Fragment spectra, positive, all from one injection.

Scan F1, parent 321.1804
72.081 78 C4H10N+
128.107 77 C7H14NO+
145.028 217 C9H5O2+
145.134 118 C7H17N2O+
151.039 155 C8H7O3+
177.055 999 C10H9O3+
178.058 30
248.128 55 C14H18NO3+ loss of C3H7NO
304.119 27
321.182 78 C17H25N2O4+ (precursor)
ID: C17H25N2O4+; most likely C17H24N2O4 as [M+H]+. No structure assigned. Likely class: Cinnamic acids and derivatives. Estimated probability 0.99. Observed at 2.2 min.
Structure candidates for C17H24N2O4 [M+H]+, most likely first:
CCC(=O)NCCCCNC(=O)C=Cc1ccc(O)c(OC)c1 (in silico), p=0.16
COc1cc(C=CC(=O)NCCCCCNC(C)=O)ccc1O (in silico), p=0.05
something else, p=0.79

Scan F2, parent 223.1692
66.046 20
69.006 20
86.060 38
93.070 41 C7H9+
97.065 999 C6H9O+
112.941 30
119.085 113 C9H11+
121.028 43
121.101 265 C9H13+
131.085 112
139.039 58
145.101 184 C11H13+ loss of C3H10O2
161.133 36
162.054 51
163.039 27
163.074 41
164.079 27
177.092 32
187.149 197 C14H19+ loss of 2 H2O
205.159 376 C14H21O+ loss of H2O
223.169 828 C14H23O2+ (precursor)
ID: Composition C14H23O2+; not identified further. Estimated probability 0.97. Observed at 2.2 min.

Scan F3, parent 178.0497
95.049 79 C6H7O+ loss of C3HNO2
117.033 52 C8H5O+ loss of CH3NO2
122.060 116 C7H8NO+ loss of C2O2
135.031 97
141.054 27
145.028 122
146.032 30
149.060 21
150.055 999 C8H8NO2+ loss of CO
151.058 46
178.050 500 C9H8NO3+ (precursor)
ID: Composition C9H8NO3+; not identified further. Estimated probability 1.00. Observed at 2.3 min.

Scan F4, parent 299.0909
86.981 28
125.843 27
137.059 31
183.080 125 C13H11O+
198.993 28
211.075 203 C14H11O2+ loss of C3H4O3
212.083 27
239.070 282 C15H11O3+ loss of C2H4O2
240.074 26
243.102 139 C15H15O3+ loss of C2O2
256.073 43
267.065 31
271.096 999 C16H15O4+ loss of CO
272.099 64
ID: Composition C17H15O5+; not identified further. Estimated probability 1.00. Observed at 2.2 min.

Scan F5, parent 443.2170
72.081 701 C4H10N+
89.107 369 C4H13N2+
109.065 56 C7H9O+
137.060 999 C8H9O2+
138.063 43
151.040 20
175.075 45 C11H11O2+
177.054 87 C10H9O3+
178.059 24
201.054 22
229.086 56 C14H13O3+
231.065 119 C13H11O4+
237.091 22
245.044 41 C13H9O5+
265.086 68 C17H13O3+
297.112 23
323.093 89
337.108 53
355.117 213 C20H19O6+ loss of C4H12N2
ID: Composition C24H31N2O6+; not identified further. Estimated probability 0.95. Observed at 2.4 min.

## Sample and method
Source given for the study: C57BL/6N
Mass spectrometer: Q Exactive
Material: rodent bedding
Latitude and longitude as deposited: 42.06 N, 87.67 W
Method: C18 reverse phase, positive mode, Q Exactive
Extract: methanol-water (1:1)
Time: pre sleep deprivation
Dataset: ONR Primary - Stool
Keywords: sleep, GNPS, ONR, Stool, Metabolomics
